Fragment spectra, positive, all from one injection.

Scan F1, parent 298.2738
62.061	100	C2H8NO+
95.086	86	C7H11+
298.275	77	precursor
69.071	75	C5H9+
109.102	67	C8H13+
281.246	63
81.070	56	C6H9+
274.966	37
83.086	37	C6H11+
67.055	37	C5H7+
N-acylethanolamine; NAE 16:1; C18H35NO2; [M+H]+. Eluted at 3.5 min.

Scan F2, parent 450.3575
450.357	100	precursor
85.029	94	C4H5O2+
60.082	24	C3H10N+
81.070	21	C6H9+
95.086	19	C7H11+
67.055	15	C5H7+
109.101	8	C8H13+
69.071	5	C5H9+
144.102	5	C7H14NO2+
50.040	4
Fragments are those of a acylcarnitine. Mass fits CAR 20:3, C27H47NO4, as [M+H]+. Eluted at 3.5 min.

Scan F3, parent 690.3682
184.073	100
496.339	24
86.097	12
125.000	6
Unassigned. Eluted at 3.6 min.

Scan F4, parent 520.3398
184.073	100	C5H15NO4P+
104.107	78	C5H14NO+
520.339	47	precursor
86.097	32	C5H12N+
125.000	13	C2H6O4P+
146.982	11
60.082	8	C3H10N+
502.328	6
460.250	4
314.277	4
C26H51NO7P+; most likely C26H50NO7P as [M+H]+. No structure assigned. Estimated probability 0.96. Eluted at 3.6 min.

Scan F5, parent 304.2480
111.117	100	C8H15+
69.071	54	C5H9+
199.169	24	C12H23O2+
112.120	3
The ion is C16H34NO4+. Estimated probability 1.00. Eluted at 3.6 min.

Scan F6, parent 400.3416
85.029	100	C4H5O2+
400.341	41	precursor
60.082	9	C3H10N+
86.032	7
341.268	3
The ion is C23H46NO4+. Class: Fatty Acyls. Estimated probability 1.00. Eluted at 3.8 min.

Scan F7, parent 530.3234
119.086	100	C9H11+
104.107	50
389.305	36	C25H41O3+
133.065	13	C9H9O+
81.070	10	C6H9+
530.323	6	precursor
71.086	6	C5H11+
390.308	6
95.086	5	C7H11+
93.070	5	C7H9+
LPE 22:4, C27H48NO7P, [M+H]+; lysophosphatidylethanolamine by its class-specific fragments. Eluted at 4.0 min.

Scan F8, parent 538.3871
104.107	100	C5H14NO+
258.110	55
506.360	30
184.073	26	C5H15NO4P+
86.097	21	C5H12N+
125.000	17	C2H6O4P+
198.112	10	C10H16NO3+
60.082	7	C3H10N+
152.107	6	C9H14NO+
181.026	4	C5H10O5P+
The ion is C27H57NO7P+. Class: Glycerophospholipids. Estimated probability 0.99. Eluted at 4.4 min.

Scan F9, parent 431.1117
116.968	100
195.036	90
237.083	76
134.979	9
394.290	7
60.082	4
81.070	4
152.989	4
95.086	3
Not annotated. Eluted at 4.5 min.

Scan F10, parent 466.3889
99.044	100	C5H7O2+
466.389	38	precursor
403.358	12	C27H47O2+ (CH5NO2 lost)
95.086	5	C7H11+
71.086	4	C5H11+
81.071	4
431.353	4
89.060	3
71.050	3
Best ion formula, uncertain: C28H52NO4+. Estimated probability 0.82. Eluted at 4.5 min.

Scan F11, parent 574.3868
184.073	100	C5H15NO4P+
104.107	70	C5H14NO+
574.388	39	precursor
86.097	25	C5H12N+
125.000	12	C2H6O4P+
60.082	6	C3H10N+
lysophosphatidylcholine; LPC 22:3; C30H56NO7P; [M+H]+. Eluted at 4.5 min.

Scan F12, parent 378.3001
116.071	100	C5H10NO2+
70.066	66	C4H8N+
378.300	26	precursor
81.070	5	C6H9+
67.055	5	C5H7+
73.029	4
95.086	4
318.237	4
89.060	4
The ion is C23H40NO3+. Class: Carboxylic acids and derivatives. Estimated probability 1.00. Eluted at 4.6 min.

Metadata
Organism: Homo sapiens
Mass spectrometer: Q-Exactive MS
Study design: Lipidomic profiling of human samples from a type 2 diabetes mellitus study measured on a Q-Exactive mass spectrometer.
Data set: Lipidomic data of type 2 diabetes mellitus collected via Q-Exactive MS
